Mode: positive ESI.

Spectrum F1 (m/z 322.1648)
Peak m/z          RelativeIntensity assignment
322.1644          100               precursor
276.1584          12                C16H22NO3+ (CH2O2 lost)
259.1320          9                 C16H19O3+ (CH5NO2 lost)
241.1219          71                C16H17O2+ (CH7NO3 lost)
216.0665          6
199.0754          40
173.0609          6
153.0178          7                 C7H5O4+
123.0437          7                 C7H7O2+
107.0852          14                C8H11+
79.0540           8                 C6H7+
The ion is C17H24NO5+. tR 2.6 min.

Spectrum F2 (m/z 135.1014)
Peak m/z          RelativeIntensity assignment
89.0596           21                C4H9O2+ (C2H6O lost)
74.0679           4
73.0647           100               C4H9O+ (C2H6O2 lost)
59.0492           4                 C3H7O+ (C3H8O2 lost)
The ion is C6H15O3+. Likely class: Organooxygen compounds. tR 2.6 min.

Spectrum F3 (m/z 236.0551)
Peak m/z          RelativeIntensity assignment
236.0550          100               precursor
218.1095          2
218.0444          5                 C11H8NO4+ (H2O lost)
209.0639          2
208.0601          24                C10H10NO4+ (CO lost)
191.0531          2
190.0850          3
190.0496          39                C10H8NO3+ (CH2O2 lost)
174.0550          2                 C10H8NO2+ (CH2O3 lost)
89.0597           4
Ion C11H10NO5+, likely [M+H]+ of C11H9NO5; structure open. tR 2.7 min.

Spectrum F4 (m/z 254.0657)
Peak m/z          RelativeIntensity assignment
209.0631          5
208.0953          18
208.0601          100               C10H10NO4+ (CH2O2 lost)
165.0544          7                 C9H9O3+ (C2H3NO3 lost)
162.0907          5
162.0546          28                C9H8NO2+ (C2H4O4 lost)
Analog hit: a known compound | O=C(O)CNC(Cc1ccc(O)cc1)C(=O)O | [M+H]+ | delta +13.9793 | +O -H2. Ion C11H12NO6+, neutral C11H11NO6. Likely change: CH2 oxidized to a carbonyl. The scaffold is a hypothesis. tR 2.7 min.

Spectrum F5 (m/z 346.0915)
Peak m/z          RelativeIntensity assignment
346.0904          15                precursor
329.0852          10
328.0803          100               C17H14NO6+ (H2O lost)
310.0697          21                C17H12NO5+ (2 H2O lost)
304.2292          23
300.0856          19                C16H14NO5+ (CH2O2 lost)
286.2188          57
282.0753          61                C16H12NO4+ (CH2O2 + H2O lost)
266.0801          13                C16H12NO3+ (CH4O4 lost)
264.0651          8                 C16H10NO3+ (CH6O4 lost)
236.0701          7                 C15H10NO2+
209.0630          11
208.0599          28                C10H10NO4+
162.0546          17                C9H8NO2+
153.0179          10                C7H5O4+
123.0438          7                 C7H7O2+
117.0728          16
75.0259           78
Ion C17H16NO7+, likely [M+H]+ of C17H15NO7; structure open. tR 2.7 min.

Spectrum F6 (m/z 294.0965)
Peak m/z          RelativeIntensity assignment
294.0967          30                precursor
277.0898          9
276.0862          100               C14H14NO5+ (H2O lost)
258.0760          22                C14H12NO4+ (2 H2O lost)
248.0914          54                C13H14NO4+ (CH2O2 lost)
232.0600          9                 C12H10NO4+ (C2H6O2 lost)
230.0809          16                C13H12NO3+ (CH2O2 + H2O lost)
202.0862          14                C12H12NO2+ (C2H4O4 lost)
157.0493          42                C7H9O4+
129.0183          8                 C5H5O4+
123.0437          4                 C7H7O2+
115.0388          11                C5H7O3+
Ion C14H16NO6+, likely [M+H]+ of C14H15NO6; structure open. tR 2.7 min.

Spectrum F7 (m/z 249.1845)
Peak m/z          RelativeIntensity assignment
232.0597          37
222.0759          16
204.0652          41
176.1189          8
162.0996          7
161.0957          100               C11H13O+ (C5H12O lost)
160.1242          8
118.0775          25                C9H10+•
Ion C16H25O2+, likely [M+H]+ of C16H24O2; structure open. tR 2.7 min.

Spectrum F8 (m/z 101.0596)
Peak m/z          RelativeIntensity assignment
101.0596          55                precursor
89.0020           7
85.0281           7                 C4H5O2+ (CH4 lost)
83.0853           26
83.0490           78                C5H7O+ (H2O lost)
79.0178           19
74.0963           25
74.0600           8
73.0284           13                C3H5O2+ (C2H4 lost)
70.0126           28
61.0075           34
60.0444           8
59.0603           7
59.0493           54                C3H7O+ (C2H2O lost)
58.0654           7
57.0700           5                 C4H9+ (CO2 lost)
56.9650           74
55.0545           100               C4H7+ (CH2O2 lost)
The ion is C5H9O2+. May be an in-source fragment. tR 2.7 min.

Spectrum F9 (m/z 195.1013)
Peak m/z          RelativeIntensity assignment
179.0337          6
177.0906          21                C11H13O2+ (H2O lost)
177.0548          11
163.0751          67                C10H11O2+ (CH4O lost)
163.0388          11
154.9666          9
135.0438          7                 C8H7O2+ (C3H8O lost)
133.0856          8
126.9719          8
113.9635          11
113.9403          14
109.9583          10
109.0282          27                C6H5O2+ (C5H10O lost)
108.9612          8
89.0597           23
85.9452           8
85.0282           6                 C4H5O2+
81.0334           100               C5H5O+
Ion C11H15O3+, likely [M+H]+ of C11H14O3; structure open. tR 2.8 min.

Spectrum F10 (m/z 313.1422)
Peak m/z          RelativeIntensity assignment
252.0495          12
149.0231          47                C8H5O3+
91.0541           100               C7H7+
[M+H]+ of C19H20O4: Benzyl butyl phthalate, CCCCOC(=O)c1ccccc1C(=O)OCc1ccccc1, or an isomer much like it. Likely class: Benzene and substituted derivatives. tR 2.8 min.
Ranked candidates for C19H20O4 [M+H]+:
  47% Benzyl butyl phthalate, CCCCOC(=O)c1ccccc1C(=O)OCc1ccccc1
  53% other

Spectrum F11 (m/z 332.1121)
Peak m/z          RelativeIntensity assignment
332.1113          5                 precursor
286.1068          7                 C16H16NO4+ (CH2O2 lost)
269.0806          11                C16H13O4+ (CH5NO2 lost)
251.0696          6                 C16H11O3+ (CH7NO3 lost)
209.0634          6
208.0600          100               C10H10NO4+
164.0704          4                 C9H10NO2+
162.0545          13                C9H8NO2+
123.0438          5                 C7H7O2+
Ion C17H18NO6+, likely [M+H]+ of C17H17NO6; structure open. Likely class: Isoquinolines and derivatives. tR 2.8 min.
Ranked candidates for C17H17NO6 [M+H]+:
  16% O=C(O)C1(Cc2ccc(O)c(O)c2)NCCc2cc(O)c(O)cc21
  16% O=C(O)C1Cc2cc(O)c(O)cc2C(Cc2ccc(O)c(O)c2)N1 (in silico)
  68% other

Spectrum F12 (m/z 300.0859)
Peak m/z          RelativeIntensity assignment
300.0865          93                precursor
283.0798          7
282.0759          100               C16H12NO4+ (H2O lost)
269.0809          6
236.0707          20                C15H10NO2+ (CH2O2 + H2O lost)
227.0704          23                C14H11O3+ (C2H3NO2 lost)
167.0701          37
164.0704          7                 C9H10NO2+
162.0548          52                C9H8NO2+
133.0859          17
89.0596           35
Ion formula probably C16H14NO5+. tR 2.8 min.

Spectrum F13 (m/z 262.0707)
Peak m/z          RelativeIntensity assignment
262.0707          100               precursor
244.0972          6
218.0811          13                C12H12NO3+ (CO2 lost)
216.0656          26                C12H10NO3+ (CH2O2 lost)
68.0773           2
The ion is C13H12NO5+. tR 2.8 min.

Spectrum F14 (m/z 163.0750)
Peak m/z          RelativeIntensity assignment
163.0752          100               precursor
145.0646          40                C10H9O+ (H2O lost)
134.0678          7
131.0488          79                C9H7O+ (CH4O lost)
121.0646          48                C8H9O+ (C2H2O lost)
117.0698          9                 C9H9+ (CH2O2 lost)
107.0491          5                 C7H7O+ (C3H4O lost)
105.0333          84                C7H5O+ (C3H6O lost)
103.0539          27                C8H7+ (C2H4O2 lost)
101.9643          8
100.9567          6
89.0595           34
84.9596           47
83.0852           5
73.0283           7                 C3H5O2+ (C7H6 lost)
69.0335           7                 C4H5O+ (C6H6O lost)
57.0699           22
55.0543           16                C4H7+
The ion is C10H11O2+. tR 2.8 min.

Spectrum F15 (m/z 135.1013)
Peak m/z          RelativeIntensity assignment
89.0596           22                C4H9O2+ (C2H6O lost)
74.0680           4
73.0647           100               C4H9O+ (C2H6O2 lost)
The ion is C6H15O3+. Likely class: Organooxygen compounds. tR 2.8 min.

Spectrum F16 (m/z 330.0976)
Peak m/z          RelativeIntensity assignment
330.0962          41                precursor
295.0600          6                 C17H11O5+ (H2O + NH3 lost)
284.0927          12                C16H14NO4+ (CH2O2 lost)
267.0650          5                 C16H11O4+ (CH5NO2 lost)
209.0634          4
208.0601          100               C10H10NO4+
178.0496          20                C9H8NO3+
162.0547          33                C9H8NO2+
123.0438          7                 C7H7O2+
98.9839           13
91.0541           9                 C7H7+
Ion formula probably C17H16NO6+. tR 2.8 min.

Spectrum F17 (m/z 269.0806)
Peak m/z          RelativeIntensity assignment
269.0809          100               precursor
251.0702          81                C16H11O3+ (H2O lost)
241.0868          13                C15H13O3+ (CO lost)
233.0599          11                C16H9O2+ (2 H2O lost)
227.0695          25                C14H11O3+ (C2H2O lost)
223.0759          55                C15H11O2+ (CH2O2 lost)
222.0755          77
195.1026          31
177.0913          36
176.0715          23
161.0961          6
The ion is C16H13O4+. tR 2.8 min.

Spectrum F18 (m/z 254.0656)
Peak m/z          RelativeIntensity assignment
209.0640          6
208.0944          15
208.0604          100               C10H10NO4+ (CH2O2 lost)
165.0544          5                 C9H9O3+ (C2H3NO3 lost)
162.0549          29                C9H8NO2+ (C2H4O4 lost)
123.0439          5                 C7H7O2+
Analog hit: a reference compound | O=C(O)CNC(Cc1ccc(O)cc1)C(=O)O | [M+H]+ | delta +13.9793 | +O -H2. That gives C11H11NO6 ([M+H]+). Suggests CH2 oxidized to a carbonyl. Treat the relationship as a lead only. tR 2.8 min.

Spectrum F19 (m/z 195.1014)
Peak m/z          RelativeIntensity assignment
177.1635          7
177.0905          25                C11H13O2+ (H2O lost)
177.0548          10
163.0749          56                C10H11O2+ (CH4O lost)
163.0390          11
154.9665          6
153.9482          7
135.0438          9                 C8H7O2+ (C3H8O lost)
131.9506          6
126.9717          9
121.0645          6                 C8H9O+ (C3H6O2 lost)
113.9634          11
113.9399          12
109.9582          11
109.0283          29                C6H5O2+ (C5H10O lost)
107.0488          6                 C7H7O+ (C4H8O2 lost)
89.0595           22
81.0333           100               C5H5O+
Ion C11H15O3+, likely [M+H]+ of C11H14O3; structure open. tR 2.9 min.

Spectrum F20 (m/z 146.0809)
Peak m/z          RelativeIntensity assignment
146.0808          100               precursor
128.9505          25
128.0704          4                 C6H10NO2+ (H2O lost)
124.0145          12
122.0191          12
105.9536          11
104.1069          14
104.0083          15
103.9553          5
100.0755          88                C5H10NO+ (CH2O2 lost)
99.0437           9                 C5H7O2+ (CH5NO lost)
96.9607           15
85.0280           10                C4H5O2+ (C2H7NO lost)
83.0488           11                C5H7O+ (CH5NO2 lost)
82.0648           15                C5H8N+ (CH2O2 + H2O lost)
81.0697           6
69.0336           4                 C4H5O+ (C2H7NO2 lost)
55.0543           5                 C4H7+ (C2H5NO3 lost)
Ion C6H12NO3+, likely [M+H]+ of C6H11NO3; structure open. Likely class: Carboxylic acids and derivatives. tR 2.9 min.

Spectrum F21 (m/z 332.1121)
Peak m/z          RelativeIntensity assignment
332.1115          6                 precursor
286.1068          8                 C16H16NO4+ (CH2O2 lost)
269.0804          11                C16H13O4+ (CH5NO2 lost)
251.0698          6                 C16H11O3+ (CH7NO3 lost)
209.0635          5
208.0601          100               C10H10NO4+
164.0704          4                 C9H10NO2+
162.0547          14                C9H8NO2+
123.0439          5                 C7H7O2+
Ion C17H18NO6+, likely [M+H]+ of C17H17NO6; structure open. Likely class: Isoquinolines and derivatives. tR 2.9 min.
Ranked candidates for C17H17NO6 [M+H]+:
  16% O=C(O)C1(Cc2ccc(O)c(O)c2)NCCc2cc(O)c(O)cc21
  16% O=C(O)C1Cc2cc(O)c(O)cc2C(Cc2ccc(O)c(O)c2)N1 (in silico)
  68% other

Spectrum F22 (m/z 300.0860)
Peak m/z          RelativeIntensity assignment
300.0865          40                precursor
283.0797          8
282.1039          5
282.0750          100               C16H12NO4+ (H2O lost)
269.0801          8
236.0706          7                 C15H10NO2+ (CH2O2 + H2O lost)
227.0703          20                C14H11O3+ (C2H3NO2 lost)
167.0700          44
162.0543          27                C9H8NO2+
154.0625          6
137.0596          19                C8H9O2+
Ion C16H14NO5+, likely [M+H]+ of C16H13NO5; structure open. tR 3.0 min.

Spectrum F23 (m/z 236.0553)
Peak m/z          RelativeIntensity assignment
236.0551          100               precursor
218.0451          3                 C11H8NO4+ (H2O lost)
208.0605          24                C10H10NO4+ (CO lost)
190.0863          6
190.0496          37                C10H8NO3+ (CH2O2 lost)
189.0203          7
179.1067          2
163.0046          2
162.0549          2                 C9H8NO2+ (C2H2O3 lost)
160.9734          2
123.0434          2                 C7H7O2+
101.0595          2
89.0596           12
57.0700           5
Ion C11H10NO5+, likely [M+H]+ of C11H9NO5; structure open. tR 3.0 min.

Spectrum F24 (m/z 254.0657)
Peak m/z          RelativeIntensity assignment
209.0639          5
208.0973          10
208.0603          100               C10H10NO4+ (CH2O2 lost)
168.9947          5
162.0549          25                C9H8NO2+ (C2H4O4 lost)
123.0438          5                 C7H7O2+
Ion C11H12NO6+, likely [M+H]+ of C11H11NO6; structure open. Likely class: Carboxylic acids and derivatives. tR 3.0 min.
Ranked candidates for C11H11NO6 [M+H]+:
  16% 3-(4-hydroxyphenyl)-2-(oxaloamino)propanoic acid, O=C(O)C(=O)NC(Cc1ccc(O)cc1)C(=O)O (in silico)
  84% other

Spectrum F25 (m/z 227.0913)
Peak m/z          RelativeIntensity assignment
185.0445          55                C8H9O5+ (C3H6 lost)
181.0493          35                C9H9O4+ (C2H6O lost)
177.0546          38                C10H9O3+ (CH6O2 lost)
167.0701          100               C9H11O3+ (C2H4O2 lost)
167.0335          12                C8H7O4+ (C3H8O lost)
163.9405          32
155.0699          25                C8H11O3+ (C3H4O2 lost)
149.0600          30                C9H9O2+ (C2H6O3 lost)
145.9545          27
145.9294          38
143.9591          25
140.0463          14                C7H8O3+•
128.9502          12
114.0913          74
113.9635          70
107.0856          12                C8H11+
101.9646          12
99.9689           27
Ion C11H15O5+, likely [M+H]+ of C11H14O5; structure open. tR 3.0 min.

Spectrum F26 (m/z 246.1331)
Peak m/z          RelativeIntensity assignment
229.0346          8
228.1225          18                C11H18NO4+ (H2O lost)
182.1179          10                C10H16NO2+ (CH2O2 + H2O lost)
134.0811          100               C5H12NO3+
117.0544          8                 C5H9O3+
113.0596          60                C6H9O2+
105.0334          11                C7H5O+
95.0491           5                 C6H7O+
71.0491           40                C4H7O+
67.0541           10                C5H7+
Ion C11H20NO5+, likely [M+H]+ of C11H19NO5; structure open. tR 3.0 min.
Ranked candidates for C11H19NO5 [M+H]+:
  16% CC(=CC(=O)NCCCC(O)C(=O)O)CCO (in silico)
  84% other

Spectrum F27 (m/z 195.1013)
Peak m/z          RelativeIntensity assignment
177.0907          25                C11H13O2+ (H2O lost)
177.0549          13
163.0753          66                C10H11O2+ (CH4O lost)
163.0390          12
154.9668          10
153.9485          7
135.0438          8                 C8H7O2+ (C3H8O lost)
133.0860          7
126.9716          9
121.0648          10                C8H9O+ (C3H6O2 lost)
113.9637          13
113.9405          17
109.9584          14
109.0283          30                C6H5O2+ (C5H10O lost)
107.0488          7                 C7H7O+ (C4H8O2 lost)
89.0596           26
83.9296           7
81.0334           100               C5H5O+
Ion C11H15O3+, likely [M+H]+ of C11H14O3; structure open. tR 3.1 min.

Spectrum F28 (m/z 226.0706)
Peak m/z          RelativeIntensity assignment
198.0402          13                C8H8NO5+ (C2H4 lost)
185.0446          41                C8H9O5+ (C2H3N lost)
181.0499          17                C9H9O4+ (CH3NO lost)
180.0651          15                C9H10NO3+ (CH2O2 lost)
167.0702          17                C9H11O3+ (CHNO2 lost)
167.0337          100               C8H7O4+ (C2H5NO lost)
163.0385          26                C9H7O3+ (CH5NO2 lost)
162.0537          23
152.0705          60                C8H10NO2+ (C2H2O3 lost)
143.9591          25
138.0551          20                C7H8NO2+ (C3H4O3 lost)
137.0601          22                C8H9O2+ (C2H3NO3 lost)
135.0440          21                C8H7O2+ (C2H5NO3 lost)
117.9797          16
114.0913          90
113.9636          24
113.0596          40                C6H9O2+
99.9690           32
The ion is C10H12NO5+. tR 3.1 min.

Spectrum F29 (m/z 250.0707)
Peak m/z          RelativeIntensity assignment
250.0707          100               precursor
233.0635          4
232.0602          51                C12H10NO4+ (H2O lost)
222.0758          8                 C11H12NO4+ (CO lost)
205.0690          6
204.0654          92                C11H10NO3+ (CH2O2 lost)
Ion C12H12NO5+, likely [M+H]+ of C12H11NO5; structure open. tR 3.1 min.

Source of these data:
Listed for the study as a whole: Aspergillaceae sp., Meruliaceae sp.
MS platform: Q Exactive Plus
Preparation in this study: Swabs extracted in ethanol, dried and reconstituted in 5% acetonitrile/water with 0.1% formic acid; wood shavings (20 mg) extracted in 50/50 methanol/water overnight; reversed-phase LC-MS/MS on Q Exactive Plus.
Material: unwetted wood shavings
Extract: 50/50 methanol/water
Project: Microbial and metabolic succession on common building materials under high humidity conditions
